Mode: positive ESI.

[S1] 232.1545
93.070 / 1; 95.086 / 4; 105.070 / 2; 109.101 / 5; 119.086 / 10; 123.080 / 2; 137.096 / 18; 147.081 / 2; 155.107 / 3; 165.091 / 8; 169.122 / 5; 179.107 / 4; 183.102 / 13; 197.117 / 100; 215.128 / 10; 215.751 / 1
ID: Likely formula C11H18O4 ([M+NH4]+, ion C11H22NO4+). (p = 0.96). tR 16.3 min.
Annotated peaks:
215.128 C11H19O4+ (NH3 lost)
197.117 C11H17O3+ (H2O + NH3 lost)
183.102 C10H15O3+ (CH7NO lost)
179.107 C11H15O2+ (2 H2O + NH3 lost)
169.122 C10H17O2+ (CH5NO2 lost)
165.091 C10H13O2+ (CH9NO2 lost)
137.096 C9H13O+ (C2H9NO3 lost)
119.086 C9H11+
109.101 C8H13+

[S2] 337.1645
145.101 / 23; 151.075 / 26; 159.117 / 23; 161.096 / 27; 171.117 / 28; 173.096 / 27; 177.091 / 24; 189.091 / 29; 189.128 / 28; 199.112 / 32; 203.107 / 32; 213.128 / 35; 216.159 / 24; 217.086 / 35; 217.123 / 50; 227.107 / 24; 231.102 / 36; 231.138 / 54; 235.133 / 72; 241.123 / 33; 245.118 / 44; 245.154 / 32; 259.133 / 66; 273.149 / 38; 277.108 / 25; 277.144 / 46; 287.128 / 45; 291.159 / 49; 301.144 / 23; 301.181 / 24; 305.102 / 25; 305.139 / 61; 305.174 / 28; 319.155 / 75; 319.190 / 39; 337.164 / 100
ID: Composition C18H25O6+; not identified further. (p = 1.00). tR 16.4 min.
Annotated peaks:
337.164 C18H25O6+ precursor
319.155 C18H23O5+ (H2O lost)
305.139 C17H21O5+ (CH4O lost)
301.144 C18H21O4+ (2 H2O lost)
291.159 C17H23O4+ (CH2O2 lost)
287.128 C17H19O4+ (CH6O2 lost)
277.144 C16H21O4+ (C2H4O2 lost)
277.108 C15H17O5+ (C3H8O lost)
273.149 C17H21O3+ (CH2O2 + H2O lost)
259.133 C16H19O3+ (C2H6O3 lost)
245.154 C16H21O2+ (C2H4O4 lost)
245.118 C15H17O3+ (C3H8O3 lost)
241.123 C16H17O2+ (C2H8O4 lost)
235.133 C14H19O3+
231.138 C15H19O2+
231.102 C14H15O3+
227.107 C15H15O2+
217.123 C14H17O2+
217.086 C13H13O3+
213.128 C15H17O+
203.107 C13H15O2+
199.112 C14H15O+
189.128 C13H17O+
189.091 C12H13O2+
177.091 C11H13O2+
173.096 C12H13O+
171.117 C13H15+
161.096 C11H13O+
159.117 C12H15+
151.075 C9H11O2+
145.101 C11H13+

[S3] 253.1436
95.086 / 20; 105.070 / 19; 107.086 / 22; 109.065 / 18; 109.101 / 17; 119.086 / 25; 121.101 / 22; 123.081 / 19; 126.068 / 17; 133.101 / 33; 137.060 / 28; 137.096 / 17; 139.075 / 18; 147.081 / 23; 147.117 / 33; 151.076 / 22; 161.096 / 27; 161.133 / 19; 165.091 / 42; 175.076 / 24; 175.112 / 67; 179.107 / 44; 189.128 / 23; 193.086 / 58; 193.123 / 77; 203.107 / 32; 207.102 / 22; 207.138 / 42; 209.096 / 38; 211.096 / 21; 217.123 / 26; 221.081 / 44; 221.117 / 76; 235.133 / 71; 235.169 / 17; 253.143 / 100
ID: Composition C14H21O4+; not identified further. (p = 1.00). tR 16.4 min.
Annotated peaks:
253.143 C14H21O4+ precursor
235.133 C14H19O3+ (H2O lost)
221.117 C13H17O3+ (CH4O lost)
217.123 C14H17O2+ (2 H2O lost)
211.096 C11H15O4+ (C3H6 lost)
207.138 C13H19O2+ (CH2O2 lost)
207.102 C12H15O3+ (C2H6O lost)
203.107 C13H15O2+ (CH6O2 lost)
193.123 C12H17O2+ (C2H4O2 lost)
193.086 C11H13O3+ (C3H8O lost)
189.128 C13H17O+ (CH2O2 + H2O lost)
179.107 C11H15O2+ (C3H6O2 lost)
175.112 C12H15O+ (C2H6O3 lost)
175.076 C11H11O2+ (C3H10O2 lost)
165.091 C10H13O2+ (C4H8O2 lost)
161.133 C12H17+ (C2H4O4 lost)
161.096 C11H13O+ (C3H8O3 lost)
151.076 C9H11O2+
147.117 C11H15+
147.081 C10H11O+
139.075 C8H11O2+
137.096 C9H13O+
137.060 C8H9O2+
133.101 C10H13+
123.081 C8H11O+
121.101 C9H13+
119.086 C9H11+
109.101 C8H13+
109.065 C7H9O+
107.086 C8H11+
105.070 C8H9+
95.086 C7H11+

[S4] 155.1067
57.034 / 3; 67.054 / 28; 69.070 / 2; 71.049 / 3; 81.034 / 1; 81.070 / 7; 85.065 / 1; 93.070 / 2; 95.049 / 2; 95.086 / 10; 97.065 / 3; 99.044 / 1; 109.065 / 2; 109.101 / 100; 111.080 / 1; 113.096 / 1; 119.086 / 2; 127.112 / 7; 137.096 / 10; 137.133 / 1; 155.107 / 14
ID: Composition C9H15O2+; not identified further. (p = 1.00). tR 16.4 min.
Annotated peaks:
155.107 C9H15O2+ precursor
137.096 C9H13O+ (H2O lost)
127.112 C8H15O+ (CO lost)
109.101 C8H13+ (CH2O2 lost)
95.086 C7H11+ (C2H4O2 lost)
81.070 C6H9+ (C3H6O2 lost)
67.054 C5H7+ (C4H8O2 lost)

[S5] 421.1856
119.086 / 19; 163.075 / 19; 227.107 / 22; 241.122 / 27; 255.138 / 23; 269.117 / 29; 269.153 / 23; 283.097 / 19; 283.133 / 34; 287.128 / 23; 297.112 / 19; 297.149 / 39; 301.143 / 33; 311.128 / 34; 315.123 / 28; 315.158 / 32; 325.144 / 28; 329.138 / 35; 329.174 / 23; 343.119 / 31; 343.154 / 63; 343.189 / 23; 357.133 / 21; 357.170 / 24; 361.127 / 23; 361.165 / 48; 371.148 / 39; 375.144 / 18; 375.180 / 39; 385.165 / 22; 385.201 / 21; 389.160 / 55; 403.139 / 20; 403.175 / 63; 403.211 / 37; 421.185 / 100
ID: Likely formula C22H28O8 ([M+H]+, ion C22H29O8+). (p = 0.85). tR 16.3 min.
Annotated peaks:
421.185 C22H29O8+ precursor
403.175 C22H27O7+ (H2O lost)
389.160 C21H25O7+ (CH4O lost)
385.165 C22H25O6+ (2 H2O lost)
375.180 C21H27O6+ (CH2O2 lost)
375.144 C20H23O7+ (C2H6O lost)
371.148 C21H23O6+ (CH6O2 lost)
361.165 C20H25O6+ (C2H4O2 lost)
357.170 C21H25O5+ (CH2O2 + H2O lost)
357.133 C20H21O6+ (C2H8O2 lost)
343.154 C20H23O5+ (C2H6O3 lost)
343.119 C19H19O6+ (C3H10O2 lost)
329.174 C20H25O4+ (C2H4O4 lost)
329.138 C19H21O5+ (C3H8O3 lost)
325.144 C20H21O4+ (C2H8O4 lost)
315.158 C19H23O4+
315.123 C18H19O5+
311.128 C19H19O4+
301.143 C18H21O4+
297.149 C19H21O3+
287.128 C17H19O4+
283.133 C18H19O3+
269.153 C18H21O2+
269.117 C17H17O3+
255.138 C17H19O2+
241.122 C16H17O2+
227.107 C15H15O2+
163.075 C10H11O2+
119.086 C9H11+

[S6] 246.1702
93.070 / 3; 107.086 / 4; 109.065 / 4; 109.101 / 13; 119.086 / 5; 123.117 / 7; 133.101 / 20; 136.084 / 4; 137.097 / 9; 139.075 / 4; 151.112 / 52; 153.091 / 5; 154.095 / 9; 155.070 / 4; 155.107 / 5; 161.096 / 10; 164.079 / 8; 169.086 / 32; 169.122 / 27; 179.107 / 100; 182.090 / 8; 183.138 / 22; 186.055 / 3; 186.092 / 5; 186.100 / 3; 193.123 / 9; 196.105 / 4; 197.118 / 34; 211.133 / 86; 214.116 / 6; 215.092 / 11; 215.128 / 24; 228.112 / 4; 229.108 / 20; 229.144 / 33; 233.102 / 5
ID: Composition C12H24NO4+; not identified further. (p = 1.00). tR 16.3 min.
Annotated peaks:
229.144 C12H21O4+ (NH3 lost)
215.128 C11H19O4+ (CH5N lost)
211.133 C12H19O3+ (H2O + NH3 lost)
197.118 C11H17O3+ (CH7NO lost)
193.123 C12H17O2+ (2 H2O + NH3 lost)
183.138 C11H19O2+ (CH5NO2 lost)
179.107 C11H15O2+ (CH9NO2 lost)
169.122 C10H17O2+ (C2H7NO2 lost)
169.086 C9H13O3+ (C3H11NO lost)
161.096 C11H13O+ (CH11NO3 lost)
155.107 C9H15O2+ (C3H9NO2 lost)
153.091 C9H13O2+ (C3H11NO2 lost)
151.112 C10H15O+ (C2H9NO3 lost)
137.097 C9H13O+
133.101 C10H13+
123.117 C9H15+
119.086 C9H11+
109.101 C8H13+
109.065 C7H9O+
107.086 C8H11+

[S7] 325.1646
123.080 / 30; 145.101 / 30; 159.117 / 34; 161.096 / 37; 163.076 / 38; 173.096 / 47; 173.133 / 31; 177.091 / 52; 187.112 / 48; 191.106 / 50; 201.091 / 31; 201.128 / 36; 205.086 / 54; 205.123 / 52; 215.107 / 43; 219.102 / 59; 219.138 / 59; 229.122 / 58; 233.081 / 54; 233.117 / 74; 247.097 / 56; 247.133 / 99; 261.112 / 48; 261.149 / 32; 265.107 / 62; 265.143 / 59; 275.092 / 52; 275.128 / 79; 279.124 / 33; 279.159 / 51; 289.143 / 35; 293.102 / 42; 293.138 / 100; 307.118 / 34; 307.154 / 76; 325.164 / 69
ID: Likely formula C17H24O6 ([M+H]+, ion C17H25O6+). (p = 0.86). tR 16.3 min.
Annotated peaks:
325.164 C17H25O6+ precursor
307.154 C17H23O5+ (H2O lost)
293.138 C16H21O5+ (CH4O lost)
289.143 C17H21O4+ (2 H2O lost)
279.159 C16H23O4+ (CH2O2 lost)
275.128 C16H19O4+ (CH6O2 lost)
265.143 C15H21O4+ (C2H4O2 lost)
265.107 C14H17O5+ (C3H8O lost)
261.149 C16H21O3+ (CH2O2 + H2O lost)
261.112 C15H17O4+ (C2H8O2 lost)
247.133 C15H19O3+ (C2H6O3 lost)
247.097 C14H15O4+ (C3H10O2 lost)
233.117 C14H17O3+ (C3H8O3 lost)
229.122 C15H17O2+ (C2H8O4 lost)
219.138 C14H19O2+
219.102 C13H15O3+
215.107 C14H15O2+
205.123 C13H17O2+
205.086 C12H13O3+
201.128 C14H17O+
191.106 C12H15O2+
187.112 C13H15O+
177.091 C11H13O2+
173.133 C13H17+
173.096 C12H13O+
163.076 C10H11O2+
161.096 C11H13O+
159.117 C12H15+
145.101 C11H13+
123.080 C8H11O+

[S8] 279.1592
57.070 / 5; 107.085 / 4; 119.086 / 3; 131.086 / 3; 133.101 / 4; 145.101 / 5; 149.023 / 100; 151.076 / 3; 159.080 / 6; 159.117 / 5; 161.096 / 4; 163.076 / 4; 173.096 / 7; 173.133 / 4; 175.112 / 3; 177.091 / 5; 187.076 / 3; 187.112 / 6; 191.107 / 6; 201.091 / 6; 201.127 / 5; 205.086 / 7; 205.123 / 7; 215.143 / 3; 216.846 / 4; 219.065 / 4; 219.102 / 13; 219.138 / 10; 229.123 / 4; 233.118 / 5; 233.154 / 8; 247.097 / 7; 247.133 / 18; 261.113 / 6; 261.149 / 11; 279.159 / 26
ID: Composition C16H23O4+; not identified further. (p = 1.00). tR 16.3 min.
Annotated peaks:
279.159 C16H23O4+ precursor
261.149 C16H21O3+ (H2O lost)
247.133 C15H19O3+ (CH4O lost)
233.154 C15H21O2+ (CH2O2 lost)
233.118 C14H17O3+ (C2H6O lost)
229.123 C15H17O2+ (CH6O2 lost)
219.138 C14H19O2+ (C2H4O2 lost)
219.102 C13H15O3+ (C3H8O lost)
205.123 C13H17O2+ (C3H6O2 lost)
205.086 C12H13O3+ (C4H10O lost)
201.127 C14H17O+ (C2H6O3 lost)
201.091 C13H13O2+ (C3H10O2 lost)
191.107 C12H15O2+ (C4H8O2 lost)
187.112 C13H15O+ (C3H8O3 lost)
177.091 C11H13O2+
173.133 C13H17+
173.096 C12H13O+
163.076 C10H11O2+
161.096 C11H13O+
159.117 C12H15+
159.080 C11H11O+
149.023 C8H5O3+
145.101 C11H13+
57.070 C4H9+

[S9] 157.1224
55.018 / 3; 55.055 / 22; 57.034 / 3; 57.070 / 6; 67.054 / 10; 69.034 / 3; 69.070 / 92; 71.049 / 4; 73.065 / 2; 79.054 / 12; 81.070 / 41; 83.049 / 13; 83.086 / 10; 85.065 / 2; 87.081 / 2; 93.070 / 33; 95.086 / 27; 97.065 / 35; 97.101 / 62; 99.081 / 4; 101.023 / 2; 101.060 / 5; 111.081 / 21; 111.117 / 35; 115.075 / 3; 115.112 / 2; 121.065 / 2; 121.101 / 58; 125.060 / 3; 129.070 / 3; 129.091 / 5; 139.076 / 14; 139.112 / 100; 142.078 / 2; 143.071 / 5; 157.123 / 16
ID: Likely formula C9H16O2 ([M+H]+, ion C9H17O2+). (p = 0.94). tR 16.3 min.
Annotated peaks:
157.123 C9H17O2+ precursor
139.112 C9H15O+ (H2O lost)
129.091 C7H13O2+ (C2H4 lost)
121.101 C9H13+ (2 H2O lost)
111.117 C8H15+ (CH2O2 lost)
111.081 C7H11O+ (C2H6O lost)
101.060 C5H9O2+ (C4H8 lost)
97.101 C7H13+ (C2H4O2 lost)
97.065 C6H9O+ (C3H8O lost)
95.086 C7H11+ (C2H6O2 lost)
93.070 C7H9+ (C2H8O2 lost)
83.086 C6H11+ (C3H6O2 lost)
83.049 C5H7O+ (C4H10O lost)
81.070 C6H9+ (C3H8O2 lost)
79.054 C6H7+ (C3H10O2 lost)
69.070 C5H9+ (C4H8O2 lost)
67.054 C5H7+ (C4H10O2 lost)
57.070 C4H9+
55.055 C4H7+
Structure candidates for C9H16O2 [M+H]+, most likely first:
Hept-trans-2-en-1-yl acetate, CCCCC=CCOC(C)=O (0.03)
hex-2-en-1-yl propanoate, CCCC=CCOC(=O)CC (0.03)
Delta-nonalactone, CCCCC1CCCC(=O)O1 (0.03)
Allyl hexanoate, C=CCOC(=O)CCCCC (0.03)
none of these (0.88)

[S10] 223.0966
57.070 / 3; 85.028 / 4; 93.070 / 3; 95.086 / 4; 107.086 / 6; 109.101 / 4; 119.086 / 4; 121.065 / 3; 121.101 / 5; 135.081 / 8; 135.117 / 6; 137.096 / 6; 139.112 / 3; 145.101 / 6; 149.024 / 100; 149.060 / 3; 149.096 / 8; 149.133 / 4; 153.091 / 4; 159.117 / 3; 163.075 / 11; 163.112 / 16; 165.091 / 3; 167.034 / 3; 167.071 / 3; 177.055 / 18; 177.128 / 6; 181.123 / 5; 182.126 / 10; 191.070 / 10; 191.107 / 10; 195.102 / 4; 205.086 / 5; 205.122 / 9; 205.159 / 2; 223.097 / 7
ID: Composition C12H15O4+; not identified further. (p = 1.00). tR 16.4 min.
Annotated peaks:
223.097 C12H15O4+ precursor
205.086 C12H13O3+ (H2O lost)
195.102 C11H15O3+ (CO lost)
191.070 C11H11O3+ (CH4O lost)
177.055 C10H9O3+ (C2H6O lost)
163.075 C10H11O2+ (C2H4O2 lost)
149.096 C10H13O+ (C2H2O3 lost)
149.024 C8H5O3+ (C4H10O lost)
145.101 C11H13+ (CH2O4 lost)
137.096 C9H13O+ (C3H2O3 lost)
135.117 C10H15+ (C2O4 lost)
135.081 C9H11O+ (C3H4O3 lost)
121.101 C9H13+
119.086 C9H11+
107.086 C8H11+
85.028 C4H5O2+

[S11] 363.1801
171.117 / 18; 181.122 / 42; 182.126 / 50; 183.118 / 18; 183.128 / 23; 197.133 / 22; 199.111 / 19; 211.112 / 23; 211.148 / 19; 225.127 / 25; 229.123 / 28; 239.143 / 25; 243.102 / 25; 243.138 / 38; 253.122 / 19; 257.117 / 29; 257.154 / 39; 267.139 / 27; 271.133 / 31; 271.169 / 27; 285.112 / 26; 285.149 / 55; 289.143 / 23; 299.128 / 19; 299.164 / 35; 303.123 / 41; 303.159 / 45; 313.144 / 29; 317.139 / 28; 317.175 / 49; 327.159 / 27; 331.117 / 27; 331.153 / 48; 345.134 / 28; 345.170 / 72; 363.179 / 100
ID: Likely formula C20H26O6 ([M+H]+, ion C20H27O6+). (p = 0.93). tR 16.5 min.
Annotated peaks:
363.179 C20H27O6+ precursor
345.170 C20H25O5+ (H2O lost)
327.159 C20H23O4+ (2 H2O lost)
317.175 C19H25O4+ (CH2O2 lost)
317.139 C18H21O5+ (C2H6O lost)
313.144 C19H21O4+ (CH6O2 lost)
303.159 C18H23O4+ (C2H4O2 lost)
303.123 C17H19O5+ (C3H8O lost)
299.164 C19H23O3+ (CH2O2 + H2O lost)
299.128 C18H19O4+ (C2H8O2 lost)
289.143 C17H21O4+ (C3H6O2 lost)
285.149 C18H21O3+ (C2H6O3 lost)
285.112 C17H17O4+ (C3H10O2 lost)
271.169 C18H23O2+ (C2H4O4 lost)
271.133 C17H19O3+ (C3H8O3 lost)
267.139 C18H19O2+ (C2H8O4 lost)
257.154 C17H21O2+
257.117 C16H17O3+
253.122 C17H17O2+
243.138 C16H19O2+
243.102 C15H15O3+
239.143 C17H19O+
229.123 C15H17O2+
225.127 C16H17O+
211.148 C16H19+
211.112 C15H15O+
199.111 C14H15O+
197.133 C15H17+
181.122 C11H17O2+
171.117 C13H15+
Structure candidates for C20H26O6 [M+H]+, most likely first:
C=C1CC23CC1CCC2C1(CCC(=O)O)OC(=O)C(C)C1C3C(=O)OC (0.06)
C=C1CC23CC1CCC2C12CC(OC)C(O)C(C)(C(=O)O1)C2C3C(=O)O (0.04)
C=CC1(C)CCC2C(C)(C)C3C=C(CC(=O)OC)C2(OC3=O)C1C(=O)O (0.04)
gibberellin A34 methyl ester, C=C1CC23CC1CCC2C12CC(O)C(O)C(C)(C(=O)O1)C2C3C(=O)OC (0.04)
none of these (0.82)

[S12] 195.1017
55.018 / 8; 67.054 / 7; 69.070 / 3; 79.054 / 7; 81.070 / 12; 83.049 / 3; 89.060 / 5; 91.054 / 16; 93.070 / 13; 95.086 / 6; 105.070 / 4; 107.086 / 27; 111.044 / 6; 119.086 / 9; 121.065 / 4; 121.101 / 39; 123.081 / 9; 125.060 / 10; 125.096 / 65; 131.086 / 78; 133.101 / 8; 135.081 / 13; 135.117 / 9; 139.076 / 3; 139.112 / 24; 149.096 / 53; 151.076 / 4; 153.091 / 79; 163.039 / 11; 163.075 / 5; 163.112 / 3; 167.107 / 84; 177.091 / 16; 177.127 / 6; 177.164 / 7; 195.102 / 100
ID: Composition C11H15O3+; not identified further. (p = 1.00). tR 16.4 min.
Annotated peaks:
195.102 C11H15O3+ precursor
177.091 C11H13O2+ (H2O lost)
167.107 C10H15O2+ (CO lost)
163.075 C10H11O2+ (CH4O lost)
153.091 C9H13O2+ (C2H2O lost)
151.076 C9H11O2+ (C2H4O lost)
149.096 C10H13O+ (CH2O2 lost)
139.112 C9H15O+ (C2O2 lost)
139.076 C8H11O2+ (C3H4O lost)
135.081 C9H11O+ (C2H4O2 lost)
133.101 C10H13+ (CH2O3 lost)
131.086 C10H11+ (CH2O2 + H2O lost)
125.096 C8H13O+ (C3H2O2 lost)
125.060 C7H9O2+ (C4H6O lost)
123.081 C8H11O+ (C3H4O2 lost)
121.101 C9H13+ (C2H2O3 lost)
121.065 C8H9O+ (C3H6O2 lost)
119.086 C9H11+ (C2H4O3 lost)
111.044 C6H7O2+ (C5H8O lost)
107.086 C8H11+ (C3H4O3 lost)
105.070 C8H9+ (C3H6O3 lost)
95.086 C7H11+
93.070 C7H9+
91.054 C7H7+
81.070 C6H9+
79.054 C6H7+
67.054 C5H7+
55.018 C3H3O+

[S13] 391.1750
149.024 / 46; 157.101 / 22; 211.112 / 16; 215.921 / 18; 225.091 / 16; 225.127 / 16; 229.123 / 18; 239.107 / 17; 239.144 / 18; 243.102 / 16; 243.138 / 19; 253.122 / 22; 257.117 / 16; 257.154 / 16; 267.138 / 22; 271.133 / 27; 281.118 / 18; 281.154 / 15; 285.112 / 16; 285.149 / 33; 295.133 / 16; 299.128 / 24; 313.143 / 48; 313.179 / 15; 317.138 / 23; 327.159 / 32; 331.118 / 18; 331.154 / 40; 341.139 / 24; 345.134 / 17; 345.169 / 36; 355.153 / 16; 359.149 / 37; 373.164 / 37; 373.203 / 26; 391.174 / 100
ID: Likely formula C21H26O7 ([M+H]+, ion C21H27O7+). (p = 0.83). tR 16.3 min.
Annotated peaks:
391.174 C21H27O7+ precursor
373.164 C21H25O6+ (H2O lost)
359.149 C20H23O6+ (CH4O lost)
345.169 C20H25O5+ (CH2O2 lost)
345.134 C19H21O6+ (C2H6O lost)
341.139 C20H21O5+ (CH6O2 lost)
331.154 C19H23O5+ (C2H4O2 lost)
331.118 C18H19O6+ (C3H8O lost)
327.159 C20H23O4+ (CH2O2 + H2O lost)
317.138 C18H21O5+ (C3H6O2 lost)
313.179 C20H25O3+ (CH2O4 lost)
313.143 C19H21O4+ (C2H6O3 lost)
299.128 C18H19O4+ (C3H8O3 lost)
295.133 C19H19O3+ (C2H8O4 lost)
285.149 C18H21O3+
285.112 C17H17O4+
281.154 C19H21O2+
281.118 C18H17O3+
271.133 C17H19O3+
267.138 C18H19O2+
257.154 C17H21O2+
257.117 C16H17O3+
253.122 C17H17O2+
243.138 C16H19O2+
243.102 C15H15O3+
239.144 C17H19O+
239.107 C16H15O2+
229.123 C15H17O2+
225.127 C16H17O+
225.091 C15H13O2+
211.112 C15H15O+
157.101 C12H13+
149.024 C8H5O3+
Structure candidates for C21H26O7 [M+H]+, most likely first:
COC1=CC(O)C2CC3OC(=O)CC4C(C)=C(OC)C(=O)C(C2(C)C1=O)C34C (0.08)
Salvinorin B, COC(=O)C1CC(O)C(=O)C2C1(C)CCC1C(=O)OC(c3ccoc3)CC12C (0.06)
none of these (0.86)

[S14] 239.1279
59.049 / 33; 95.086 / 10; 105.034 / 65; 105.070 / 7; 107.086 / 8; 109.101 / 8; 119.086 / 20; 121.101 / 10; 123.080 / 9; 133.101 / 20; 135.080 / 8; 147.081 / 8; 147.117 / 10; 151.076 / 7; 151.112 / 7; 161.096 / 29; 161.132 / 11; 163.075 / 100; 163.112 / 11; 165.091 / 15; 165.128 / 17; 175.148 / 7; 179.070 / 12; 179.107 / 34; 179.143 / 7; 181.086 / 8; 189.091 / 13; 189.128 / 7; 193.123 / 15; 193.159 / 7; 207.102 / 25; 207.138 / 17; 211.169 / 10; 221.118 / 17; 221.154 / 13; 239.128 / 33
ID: Likely formula C13H18O4 ([M+H]+, ion C13H19O4+). (p = 0.83). tR 16.3 min.
Annotated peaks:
239.128 C13H19O4+ precursor
221.118 C13H17O3+ (H2O lost)
207.102 C12H15O3+ (CH4O lost)
193.123 C12H17O2+ (CH2O2 lost)
189.091 C12H13O2+ (CH6O2 lost)
181.086 C10H13O3+ (C3H6O lost)
179.107 C11H15O2+ (C2H4O2 lost)
179.070 C10H11O3+ (C3H8O lost)
165.128 C11H17O+ (C2H2O3 lost)
165.091 C10H13O2+ (C3H6O2 lost)
163.112 C11H15O+ (C2H4O3 lost)
163.075 C10H11O2+ (C3H8O2 lost)
161.132 C12H17+ (CH2O4 lost)
161.096 C11H13O+ (C2H6O3 lost)
151.112 C10H15O+ (C3H4O3 lost)
151.076 C9H11O2+ (C4H8O2 lost)
147.117 C11H15+ (C2H4O4 lost)
147.081 C10H11O+ (C3H8O3 lost)
135.080 C9H11O+
133.101 C10H13+
123.080 C8H11O+
121.101 C9H13+
119.086 C9H11+
109.101 C8H13+
107.086 C8H11+
105.070 C8H9+
105.034 C7H5O+
95.086 C7H11+
59.049 C3H7O+

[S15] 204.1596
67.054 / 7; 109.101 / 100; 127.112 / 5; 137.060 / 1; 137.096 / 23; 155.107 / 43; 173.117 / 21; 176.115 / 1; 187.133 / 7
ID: Composition C10H22NO3+; not identified further. (p = 1.00). tR 16.4 min.
Annotated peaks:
187.133 C10H19O3+ (NH3 lost)
173.117 C9H17O3+ (CH5N lost)
155.107 C9H15O2+ (CH7NO lost)
137.096 C9H13O+ (CH9NO2 lost)
127.112 C8H15O+ (C2H7NO2 lost)
109.101 C8H13+ (C2H9NO3 lost)
67.054 C5H7+

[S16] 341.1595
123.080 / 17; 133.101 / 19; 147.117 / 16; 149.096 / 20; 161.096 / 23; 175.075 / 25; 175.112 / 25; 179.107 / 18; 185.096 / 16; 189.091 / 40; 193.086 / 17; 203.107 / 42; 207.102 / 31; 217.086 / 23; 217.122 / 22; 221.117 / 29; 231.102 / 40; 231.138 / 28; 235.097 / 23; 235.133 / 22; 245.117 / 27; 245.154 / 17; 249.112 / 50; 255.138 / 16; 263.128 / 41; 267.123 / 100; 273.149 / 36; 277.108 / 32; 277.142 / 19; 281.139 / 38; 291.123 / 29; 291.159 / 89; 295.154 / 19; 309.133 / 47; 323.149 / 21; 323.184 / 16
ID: Composition C17H25O7+; not identified further. (p = 1.00). tR 16.3 min.
Annotated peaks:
323.149 C17H23O6+ (H2O lost)
309.133 C16H21O6+ (CH4O lost)
295.154 C16H23O5+ (CH2O2 lost)
291.123 C16H19O5+ (CH6O2 lost)
281.139 C15H21O5+ (C2H4O2 lost)
277.108 C15H17O5+ (C2H8O2 lost)
267.123 C14H19O5+ (C3H6O2 lost)
263.128 C15H19O4+ (C2H6O3 lost)
249.112 C14H17O4+ (C3H8O3 lost)
245.154 C16H21O2+ (CH4O5 lost)
245.117 C15H17O3+ (C2H8O4 lost)
235.133 C14H19O3+
235.097 C13H15O4+
231.138 C15H19O2+
231.102 C14H15O3+
221.117 C13H17O3+
217.122 C14H17O2+
207.102 C12H15O3+
203.107 C13H15O2+
193.086 C11H13O3+
189.091 C12H13O2+
185.096 C13H13O+
179.107 C11H15O2+
175.112 C12H15O+
175.075 C11H11O2+
161.096 C11H13O+
149.096 C10H13O+
147.117 C11H15+
133.101 C10H13+
123.080 C8H11O+

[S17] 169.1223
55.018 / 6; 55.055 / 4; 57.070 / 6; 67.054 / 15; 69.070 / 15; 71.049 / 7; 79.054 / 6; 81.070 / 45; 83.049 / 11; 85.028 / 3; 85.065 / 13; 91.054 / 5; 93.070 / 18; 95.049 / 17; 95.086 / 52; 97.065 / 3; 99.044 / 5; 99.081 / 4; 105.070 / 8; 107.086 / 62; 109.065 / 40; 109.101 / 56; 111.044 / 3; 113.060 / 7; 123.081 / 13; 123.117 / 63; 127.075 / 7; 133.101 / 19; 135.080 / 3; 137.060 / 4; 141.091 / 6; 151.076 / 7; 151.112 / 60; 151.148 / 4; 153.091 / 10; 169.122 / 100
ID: Composition C10H17O2+; not identified further. (p = 1.00). tR 16.4 min.
Annotated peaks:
169.122 C10H17O2+ precursor
153.091 C9H13O2+ (CH4 lost)
151.112 C10H15O+ (H2O lost)
141.091 C8H13O2+ (C2H4 lost)
135.080 C9H11O+ (CH6O lost)
133.101 C10H13+ (2 H2O lost)
127.075 C7H11O2+ (C3H6 lost)
123.117 C9H15+ (CH2O2 lost)
123.081 C8H11O+ (C2H6O lost)
113.060 C6H9O2+ (C4H8 lost)
111.044 C6H7O2+ (C4H10 lost)
109.101 C8H13+ (C2H4O2 lost)
109.065 C7H9O+ (C3H8O lost)
107.086 C8H11+ (C2H6O2 lost)
105.070 C8H9+ (C2H8O2 lost)
99.081 C6H11O+ (C4H6O lost)
99.044 C5H7O2+ (C5H10 lost)
97.065 C6H9O+ (C4H8O lost)
95.086 C7H11+ (C3H6O2 lost)
95.049 C6H7O+ (C4H10O lost)
93.070 C7H9+ (C3H8O2 lost)
91.054 C7H7+ (C3H10O2 lost)
85.065 C5H9O+ (C5H8O lost)
85.028 C4H5O2+ (C6H12 lost)
83.049 C5H7O+ (C5H10O lost)
81.070 C6H9+ (C4H8O2 lost)
79.054 C6H7+ (C4H10O2 lost)
71.049 C4H7O+ (C6H10O lost)
69.070 C5H9+
67.054 C5H7+
57.070 C4H9+
55.055 C4H7+
55.018 C3H3O+

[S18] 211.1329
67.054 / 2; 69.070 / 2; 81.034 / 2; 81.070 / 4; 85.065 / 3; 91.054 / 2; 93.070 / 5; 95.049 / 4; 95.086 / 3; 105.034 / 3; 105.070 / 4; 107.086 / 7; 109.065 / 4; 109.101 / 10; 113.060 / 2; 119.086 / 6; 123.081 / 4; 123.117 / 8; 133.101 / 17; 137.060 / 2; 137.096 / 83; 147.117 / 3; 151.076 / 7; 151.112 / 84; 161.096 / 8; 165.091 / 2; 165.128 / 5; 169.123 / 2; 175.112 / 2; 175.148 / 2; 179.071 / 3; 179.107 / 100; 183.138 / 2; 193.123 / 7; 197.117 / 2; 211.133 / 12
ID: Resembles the [M+H]+ spectrum of Methyl jasmonate (CCC=CCC1C(=O)CCC1CC(=O)OC, m/z 225.1485); the precursor differs by -CH2. So [M+H]+ of C12H18O3. The link is tentative. tR 16.4 min.
Annotated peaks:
211.133 C12H19O3+ precursor
193.123 C12H17O2+ (H2O lost)
179.107 C11H15O2+ (CH4O lost)
175.112 C12H15O+ (2 H2O lost)
165.128 C11H17O+ (CH2O2 lost)
165.091 C10H13O2+ (C2H6O lost)
161.096 C11H13O+ (CH6O2 lost)
151.112 C10H15O+ (C2H4O2 lost)
151.076 C9H11O2+ (C3H8O lost)
147.117 C11H15+ (CH2O2 + H2O lost)
137.096 C9H13O+ (C3H6O2 lost)
137.060 C8H9O2+ (C4H10O lost)
133.101 C10H13+ (C2H6O3 lost)
123.117 C9H15+ (C3H4O3 lost)
123.081 C8H11O+ (C4H8O2 lost)
119.086 C9H11+ (C3H8O3 lost)
109.101 C8H13+
109.065 C7H9O+
107.086 C8H11+
105.070 C8H9+
95.086 C7H11+
95.049 C6H7O+
93.070 C7H9+
91.054 C7H7+
85.065 C5H9O+
81.070 C6H9+
81.034 C5H5O+
69.070 C5H9+
67.054 C5H7+

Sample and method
Listed for the study as a whole: Synechococcus, environmental samples
Acquired on: Q Exactive HF
Preparation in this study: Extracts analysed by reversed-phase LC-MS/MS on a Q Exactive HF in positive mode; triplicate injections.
Method: positive mode LC-MS/MS, Q Exactive HF
Title: DOM Interlab-LCMS 2021 - Lab24
